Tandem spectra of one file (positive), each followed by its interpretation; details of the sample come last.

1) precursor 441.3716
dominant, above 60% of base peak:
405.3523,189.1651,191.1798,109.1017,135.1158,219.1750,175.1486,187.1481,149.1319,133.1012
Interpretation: Composition C30H49O2+; not identified further. Likely class: Prenol lipids. (p = 1.00). Eluted at 458 s.
Annotated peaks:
  m/z 405.3523 C30H45+ (2 H2O lost)
  m/z 219.1750 C15H23O+
  m/z 191.1798 C14H23+
  m/z 187.1481 C14H19+
  m/z 175.1486 C13H19+
  m/z 149.1319 C11H17+
  m/z 135.1158 C10H15+
  m/z 109.1017 C8H13+

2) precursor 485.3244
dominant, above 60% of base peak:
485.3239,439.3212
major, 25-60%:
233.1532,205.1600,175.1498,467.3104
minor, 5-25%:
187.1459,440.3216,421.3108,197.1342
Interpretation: C30H45O5+; most likely C30H44O5 as [M+H]+. No structure assigned. Likely class: Prenol lipids. (p = 0.90). Eluted at 322 s.
Annotated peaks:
  m/z 485.3239 C30H45O5+ (precursor)
  m/z 439.3212 C29H43O3+ (CH2O2 lost)
  m/z 421.3108 C29H41O2+ (CH2O2 + H2O lost)
  m/z 233.1532 C15H21O2+

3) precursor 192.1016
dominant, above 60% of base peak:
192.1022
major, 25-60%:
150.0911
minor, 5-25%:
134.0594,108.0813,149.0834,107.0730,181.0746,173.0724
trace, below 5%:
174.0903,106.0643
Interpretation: Composition C11H14NO2+; not identified further. Likely class: Pyridines and derivatives. (p = 1.00). Eluted at 138 s.
Annotated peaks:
  m/z 192.1022 C11H14NO2+ (precursor)
  m/z 174.0903 C11H12NO+ (H2O lost)
  m/z 150.0911 C9H12NO+ (C2H2O lost)
  m/z 149.0834 C9H11NO+•
  m/z 134.0594 C8H8NO+ (C3H6O lost)
  m/z 108.0813 C7H10N+ (C4H4O2 lost)
  m/z 107.0730 C7H9N+•
  m/z 106.0643 C7H8N+ (C4H6O2 lost)

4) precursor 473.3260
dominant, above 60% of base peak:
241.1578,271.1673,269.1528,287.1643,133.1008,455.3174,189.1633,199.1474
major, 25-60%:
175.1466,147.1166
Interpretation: Composition C29H45O5+; not identified further. (p = 0.99). Eluted at 328 s.
Annotated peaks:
  m/z 455.3174 C29H43O4+ (H2O lost)
  m/z 287.1643 C18H23O3+ (C11H22O2 lost)
  m/z 269.1528 C18H21O2+
  m/z 241.1578 C17H21O+
  m/z 199.1474 C15H19+
  m/z 189.1633 C14H21+
  m/z 147.1166 C11H15+

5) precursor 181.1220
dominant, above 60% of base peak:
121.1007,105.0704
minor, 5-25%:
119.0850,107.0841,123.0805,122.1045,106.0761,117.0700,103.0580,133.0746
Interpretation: Composition C11H17O2+; not identified further. (p = 0.99). Eluted at 151 s.
Annotated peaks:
  m/z 123.0805 C8H11O+ (C3H6O lost)
  m/z 119.0850 C9H11+ (C2H6O2 lost)
  m/z 117.0700 C9H9+ (C2H8O2 lost)
  m/z 105.0704 C8H9+ (C3H8O2 lost)

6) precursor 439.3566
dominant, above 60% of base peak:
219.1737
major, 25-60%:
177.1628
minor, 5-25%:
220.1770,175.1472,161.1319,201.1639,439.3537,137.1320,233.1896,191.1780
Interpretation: Composition C30H47O2+; not identified further. Likely class: Prenol lipids. (p = 1.00). Eluted at 466 s.
Annotated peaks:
  m/z 439.3537 C30H47O2+ (precursor)
  m/z 233.1896 C16H25O+
  m/z 219.1737 C15H23O+
  m/z 201.1639 C15H21+
  m/z 177.1628 C13H21+
  m/z 175.1472 C13H19+
  m/z 161.1319 C12H17+
  m/z 137.1320 C10H17+

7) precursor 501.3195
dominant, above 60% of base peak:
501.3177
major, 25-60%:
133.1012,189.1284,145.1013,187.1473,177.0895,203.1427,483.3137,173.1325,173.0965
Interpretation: Composition C30H45O6+; not identified further. (p = 0.99). Eluted at 270 s.
Annotated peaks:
  m/z 501.3177 C30H45O6+ (precursor)
  m/z 203.1427 C14H19O+
  m/z 187.1473 C14H19+
  m/z 173.1325 C13H17+
  m/z 173.0965 C12H13O+
  m/z 145.1013 C11H13+

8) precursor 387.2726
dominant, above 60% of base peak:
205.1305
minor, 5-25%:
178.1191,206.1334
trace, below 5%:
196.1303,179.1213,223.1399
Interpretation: Composition C20H36N4NaO2+; not identified further. (p = 0.98). Eluted at 210 s.
Annotated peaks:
  m/z 205.1305 C10H18N2NaO+ (C10H18N2O lost)

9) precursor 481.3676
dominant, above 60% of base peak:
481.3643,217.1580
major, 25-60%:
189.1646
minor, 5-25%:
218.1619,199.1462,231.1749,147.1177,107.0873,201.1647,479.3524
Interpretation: Composition C32H49O3+; not identified further. (p = 0.93). Eluted at 476 s.
Annotated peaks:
  m/z 481.3643 C32H49O3+ (precursor)
  m/z 231.1749 C16H23O+
  m/z 217.1580 C15H21O+
  m/z 189.1646 C14H21+
  m/z 147.1177 C11H15+

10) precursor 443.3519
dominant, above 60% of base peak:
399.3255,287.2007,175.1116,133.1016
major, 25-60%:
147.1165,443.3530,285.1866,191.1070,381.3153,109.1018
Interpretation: Composition C29H47O3+; not identified further. Likely class: Steroids and steroid derivatives. (p = 1.00). Eluted at 340 s.
Annotated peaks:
  m/z 443.3530 C29H47O3+ (precursor)
  m/z 399.3255 C27H43O2+ (C2H4O lost)
  m/z 381.3153 C27H41O+ (C2H6O2 lost)
  m/z 287.2007 C19H27O2+ (C10H20O lost)
  m/z 191.1070 C12H15O2+
  m/z 175.1116 C12H15O+
  m/z 147.1165 C11H15+
  m/z 109.1018 C8H13+

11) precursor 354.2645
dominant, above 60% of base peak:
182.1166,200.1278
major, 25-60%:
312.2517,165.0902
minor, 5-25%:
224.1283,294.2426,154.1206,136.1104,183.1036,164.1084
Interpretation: Composition C20H36NO4+; not identified further. (p = 1.00). Eluted at 365 s.
Annotated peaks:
  m/z 312.2517 C18H34NO3+ (C2H2O lost)
  m/z 294.2426 C18H32NO2+ (C2H4O2 lost)
  m/z 224.1283 C12H18NO3+ (C8H18O lost)
  m/z 200.1278 C10H18NO3+ (C10H18O lost)
  m/z 183.1036 C13H13N+•
  m/z 182.1166 C10H16NO2+ (C10H20O2 lost)
  m/z 165.0902 C10H13O2+ (C10H23NO2 lost)

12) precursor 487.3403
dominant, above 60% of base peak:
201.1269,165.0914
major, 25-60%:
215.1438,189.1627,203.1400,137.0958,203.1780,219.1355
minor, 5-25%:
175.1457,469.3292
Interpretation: C30H47O5+; most likely C30H46O5 as [M+H]+. No structure assigned. Likely class: Prenol lipids. (p = 0.98). Eluted at 354 s.
Annotated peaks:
  m/z 469.3292 C30H45O4+ (H2O lost)
  m/z 215.1438 C15H19O+
  m/z 201.1269 C14H17O+
  m/z 189.1627 C14H21+
  m/z 165.0914 C10H13O2+
  m/z 137.0958 C9H13O+

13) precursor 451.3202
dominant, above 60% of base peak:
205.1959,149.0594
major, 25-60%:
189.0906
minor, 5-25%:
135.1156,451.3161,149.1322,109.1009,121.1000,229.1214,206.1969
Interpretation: Best ion formula, uncertain: C30H43O3+. (p = 0.79). Eluted at 456 s.
Annotated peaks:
  m/z 451.3161 C30H43O3+ (precursor)
  m/z 229.1214 C15H17O2+
  m/z 205.1959 C15H25+
  m/z 189.0906 C12H13O2+
  m/z 149.1322 C11H17+
  m/z 149.0594 C9H9O2+
  m/z 109.1009 C8H13+

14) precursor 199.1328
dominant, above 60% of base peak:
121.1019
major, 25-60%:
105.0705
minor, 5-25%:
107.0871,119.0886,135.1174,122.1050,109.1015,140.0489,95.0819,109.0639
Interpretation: Composition C11H19O3+; not identified further. (p = 0.96). Eluted at 152 s.
Annotated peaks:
  m/z 135.1174 C10H15+ (CH2O2 + H2O lost)
  m/z 109.1015 C8H13+ (C3H6O3 lost)
  m/z 109.0639 C7H9O+ (C4H10O2 lost)
  m/z 105.0705 C8H9+ (C3H10O3 lost)

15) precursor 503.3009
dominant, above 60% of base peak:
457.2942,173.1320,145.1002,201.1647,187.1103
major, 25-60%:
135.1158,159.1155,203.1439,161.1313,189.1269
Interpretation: Composition C29H43O7+; not identified further. (p = 0.97). Eluted at 265 s.
Annotated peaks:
  m/z 457.2942 C28H41O5+ (CH2O2 lost)
  m/z 203.1439 C14H19O+
  m/z 189.1269 C13H17O+
  m/z 173.1320 C13H17+
  m/z 145.1002 C11H13+
  m/z 135.1158 C10H15+

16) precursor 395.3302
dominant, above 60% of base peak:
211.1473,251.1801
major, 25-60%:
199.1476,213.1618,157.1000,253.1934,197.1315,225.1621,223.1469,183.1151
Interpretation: Composition C28H43O+; not identified further. Likely class: Steroids and steroid derivatives. (p = 1.00). Eluted at 487 s.
Chance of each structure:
  Cerevisterol, CC(C)C(C)C=CC(C)C1CCC2C3=CC(O)C4(O)CC(O)CCC4(C)C3CCC21C as [M+H-2H2O]+: 0.17
  ergosta-5,7,22,24(28)-tetraen-3beta-ol, C=C(C=CC(C)C1CCC2C3=CC=C4CC(O)CCC4(C)C3CCC21C)C(C)C as [M+H]+: 0.14
  2beta,3beta,12alpha-trihydroxyergosta-7,22-diene, CC(C)C(C)C=CC(C)C1CCC2C3=CCC4CC(O)C(O)CC4(C)C3CC(O)C21C as [M+H-2H2O]+: 0.06
  none of these: 0.63
Annotated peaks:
  m/z 251.1801 C19H23+ (C9H20O lost)
  m/z 223.1469 C17H19+ (C11H24O lost)
  m/z 211.1473 C16H19+ (C12H24O lost)
  m/z 199.1476 C15H19+ (C13H24O lost)
  m/z 197.1315 C15H17+ (C13H26O lost)

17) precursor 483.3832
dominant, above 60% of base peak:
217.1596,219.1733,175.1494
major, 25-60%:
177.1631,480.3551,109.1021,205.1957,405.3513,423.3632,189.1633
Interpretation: C32H51O3+; most likely C32H50O3 as [M+H]+. No structure assigned. Likely class: Prenol lipids. (p = 0.97). Eluted at 509 s.
Annotated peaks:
  m/z 423.3632 C30H47O+ (C2H4O2 lost)
  m/z 405.3513 C30H45+ (C2H6O3 lost)
  m/z 219.1733 C15H23O+
  m/z 217.1596 C15H21O+
  m/z 205.1957 C15H25+
  m/z 189.1633 C14H21+
  m/z 177.1631 C13H21+

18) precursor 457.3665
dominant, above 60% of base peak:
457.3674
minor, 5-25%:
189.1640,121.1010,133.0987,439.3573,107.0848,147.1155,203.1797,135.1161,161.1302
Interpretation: Composition C30H49O3+; not identified further. Likely class: Prenol lipids. (p = 1.00). Eluted at 378 s.
Annotated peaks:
  m/z 457.3674 C30H49O3+ (precursor)
  m/z 439.3573 C30H47O2+ (H2O lost)
  m/z 203.1797 C15H23+
  m/z 189.1640 C14H21+
  m/z 135.1161 C10H15+
  m/z 107.0848 C8H11+

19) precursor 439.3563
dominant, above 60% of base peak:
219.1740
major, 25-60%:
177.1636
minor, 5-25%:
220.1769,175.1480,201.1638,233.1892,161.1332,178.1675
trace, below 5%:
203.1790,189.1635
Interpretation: Composition C30H47O2+; not identified further. Likely class: Prenol lipids. (p = 1.00). Eluted at 473 s.
Annotated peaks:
  m/z 233.1892 C16H25O+
  m/z 219.1740 C15H23O+
  m/z 203.1790 C15H23+
  m/z 201.1638 C15H21+
  m/z 177.1636 C13H21+
  m/z 175.1480 C13H19+
  m/z 161.1332 C12H17+

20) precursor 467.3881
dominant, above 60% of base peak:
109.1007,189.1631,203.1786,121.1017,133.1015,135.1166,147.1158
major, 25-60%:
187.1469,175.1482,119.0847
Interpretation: Composition C32H51O2+; not identified further. Likely class: Prenol lipids. (p = 1.00). Eluted at 541 s.
Annotated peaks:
  m/z 203.1786 C15H23+
  m/z 189.1631 C14H21+
  m/z 175.1482 C13H19+
  m/z 147.1158 C11H15+
  m/z 135.1166 C10H15+
  m/z 119.0847 C9H11+
  m/z 109.1007 C8H13+

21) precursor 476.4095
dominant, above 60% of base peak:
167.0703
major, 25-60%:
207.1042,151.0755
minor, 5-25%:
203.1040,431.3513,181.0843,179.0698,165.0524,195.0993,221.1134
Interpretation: Composition C30H54NO3+; not identified further. (p = 0.94). Eluted at 554 s.
Annotated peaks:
  m/z 431.3513 C28H47O3+ (C2H7N lost)
  m/z 179.0698 C10H11O3+
  m/z 167.0703 C9H11O3+
  m/z 151.0755 C9H11O2+

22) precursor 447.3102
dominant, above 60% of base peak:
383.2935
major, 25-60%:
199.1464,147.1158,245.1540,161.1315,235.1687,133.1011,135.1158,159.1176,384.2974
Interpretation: Composition C27H43O5+; not identified further. (p = 0.96). Eluted at 309 s.
Annotated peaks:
  m/z 383.2935 C26H39O2+ (CH2O2 + H2O lost)
  m/z 245.1540 C16H21O2+
  m/z 235.1687 C15H23O2+
  m/z 161.1315 C12H17+
  m/z 159.1176 C12H15+
  m/z 147.1158 C11H15+
  m/z 135.1158 C10H15+

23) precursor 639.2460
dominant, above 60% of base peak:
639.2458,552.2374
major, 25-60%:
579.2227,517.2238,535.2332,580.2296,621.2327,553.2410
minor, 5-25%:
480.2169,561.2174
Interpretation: C35H35N4O8+; most likely C35H34N4O8 as [M+H]+. No structure assigned. Likely class: Tetrapyrroles and derivatives. (p = 0.95). Eluted at 404 s.
Annotated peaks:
  m/z 639.2458 C35H35N4O8+ (precursor)
  m/z 621.2327 C35H33N4O7+ (H2O lost)
  m/z 579.2227 C33H31N4O6+ (C2H4O2 lost)
  m/z 552.2374 C34H34NO6+ (CHN3O2 lost)
  m/z 480.2169 C31H30NO4+ (C4H5N3O4 lost)

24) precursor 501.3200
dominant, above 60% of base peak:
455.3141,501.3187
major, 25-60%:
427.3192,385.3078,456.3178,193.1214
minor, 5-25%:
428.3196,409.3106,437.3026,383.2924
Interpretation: C30H45O6+; most likely C30H44O6 as [M+H]+. No structure assigned. (p = 0.97). Eluted at 338 s.
Annotated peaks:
  m/z 501.3187 C30H45O6+ (precursor)
  m/z 455.3141 C29H43O4+ (CH2O2 lost)
  m/z 437.3026 C29H41O3+ (CH2O2 + H2O lost)
  m/z 427.3192 C28H43O3+ (C2H2O3 lost)
  m/z 409.3106 C28H41O2+ (C2H4O4 lost)
  m/z 385.3078 C26H41O2+ (C4H4O4 lost)
  m/z 383.2924 C26H39O2+ (C4H6O4 lost)
  m/z 193.1214 C12H17O2+

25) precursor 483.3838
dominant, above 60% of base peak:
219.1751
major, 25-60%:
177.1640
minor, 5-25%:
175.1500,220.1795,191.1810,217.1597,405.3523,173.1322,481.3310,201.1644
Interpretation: C32H51O3+; most likely C32H50O3 as [M+H]+. No structure assigned. (p = 0.95). Eluted at 508 s.
Annotated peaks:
  m/z 405.3523 C30H45+ (C2H6O3 lost)
  m/z 219.1751 C15H23O+
  m/z 201.1644 C15H21+
  m/z 177.1640 C13H21+
  m/z 173.1322 C13H17+

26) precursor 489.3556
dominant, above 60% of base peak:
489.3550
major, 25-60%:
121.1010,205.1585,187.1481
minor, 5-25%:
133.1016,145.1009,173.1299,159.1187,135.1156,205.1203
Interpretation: Composition C30H49O5+; not identified further. (p = 1.00). Eluted at 247 s.
Annotated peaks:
  m/z 489.3550 C30H49O5+ (precursor)
  m/z 205.1585 C14H21O+
  m/z 187.1481 C14H19+
  m/z 145.1009 C11H13+

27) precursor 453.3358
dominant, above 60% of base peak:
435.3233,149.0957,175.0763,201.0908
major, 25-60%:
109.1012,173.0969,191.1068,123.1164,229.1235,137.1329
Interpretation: C30H45O3+; most likely C30H44O3 as [M+H]+. No structure assigned. (p = 0.94). Eluted at 477 s.
Annotated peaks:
  m/z 435.3233 C30H43O2+ (H2O lost)
  m/z 201.0908 C13H13O2+
  m/z 191.1068 C12H15O2+
  m/z 173.0969 C12H13O+
  m/z 149.0957 C10H13O+
  m/z 137.1329 C10H17+
  m/z 123.1164 C9H15+
  m/z 109.1012 C8H13+

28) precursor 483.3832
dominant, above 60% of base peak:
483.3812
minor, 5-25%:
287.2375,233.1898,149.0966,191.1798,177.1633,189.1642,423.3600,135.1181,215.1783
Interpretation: Composition C32H51O3+; not identified further. Likely class: Prenol lipids. (p = 1.00). Eluted at 530 s.
Annotated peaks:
  m/z 483.3812 C32H51O3+ (precursor)
  m/z 423.3600 C30H47O+ (C2H4O2 lost)
  m/z 287.2375 C20H31O+ (C12H20O2 lost)
  m/z 233.1898 C16H25O+
  m/z 215.1783 C16H23+
  m/z 191.1798 C14H23+
  m/z 189.1642 C14H21+
  m/z 177.1633 C13H21+
  m/z 149.0966 C10H13O+

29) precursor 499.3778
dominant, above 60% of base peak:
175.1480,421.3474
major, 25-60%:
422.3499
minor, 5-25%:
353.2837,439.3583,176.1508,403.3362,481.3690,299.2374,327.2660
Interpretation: Composition C32H51O4+; not identified further. (p = 1.00). Eluted at 490 s.
Annotated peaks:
  m/z 481.3690 C32H49O3+ (H2O lost)
  m/z 439.3583 C30H47O2+ (C2H4O2 lost)
  m/z 421.3474 C30H45O+ (C2H6O3 lost)
  m/z 403.3362 C30H43+ (C2H8O4 lost)
  m/z 353.2837 C25H37O+ (C7H14O3 lost)
  m/z 299.2374 C21H31O+
  m/z 175.1480 C13H19+

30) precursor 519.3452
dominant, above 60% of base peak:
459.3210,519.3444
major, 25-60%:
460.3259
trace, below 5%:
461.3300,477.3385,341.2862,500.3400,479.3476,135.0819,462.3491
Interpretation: Composition C32H48NaO4+; not identified further. Another ion of the same compound would help confirm this. (p = 0.94). Eluted at 481 s.
Annotated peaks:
  m/z 519.3444 C32H48NaO4+ (precursor)
  m/z 459.3210 C30H44NaO2+ (C2H4O2 lost)

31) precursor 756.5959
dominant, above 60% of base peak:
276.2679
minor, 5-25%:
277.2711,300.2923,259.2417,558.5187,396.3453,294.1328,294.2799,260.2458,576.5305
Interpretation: C43H82NO9+; most likely C43H81NO9 as [M+H]+. No structure assigned. Likely class: Sphingolipids. (p = 0.96). Eluted at 558 s.
Annotated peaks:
  m/z 396.3453 C24H46NO3+
  m/z 294.2799 C19H36NO+
  m/z 294.1328 C15H20NO5+
  m/z 276.2679 C19H34N+
  m/z 259.2417 C19H31+

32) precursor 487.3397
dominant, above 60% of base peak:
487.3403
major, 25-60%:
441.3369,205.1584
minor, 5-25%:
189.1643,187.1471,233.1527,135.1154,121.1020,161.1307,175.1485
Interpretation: C30H47O5+; most likely C30H46O5 as [M+H]+. No structure assigned. Likely class: Prenol lipids. (p = 0.95). Eluted at 304 s.
Annotated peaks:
  m/z 441.3369 C29H45O3+ (CH2O2 lost)
  m/z 233.1527 C15H21O2+
  m/z 205.1584 C14H21O+
  m/z 189.1643 C14H21+
  m/z 187.1471 C14H19+
  m/z 175.1485 C13H19+

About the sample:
Sample origin: Atta texana
MS platform: maXis
Material: fungus garden
Setting: fungus garden layer D
Extract: dichloromethane-methanol (2:1)
Method: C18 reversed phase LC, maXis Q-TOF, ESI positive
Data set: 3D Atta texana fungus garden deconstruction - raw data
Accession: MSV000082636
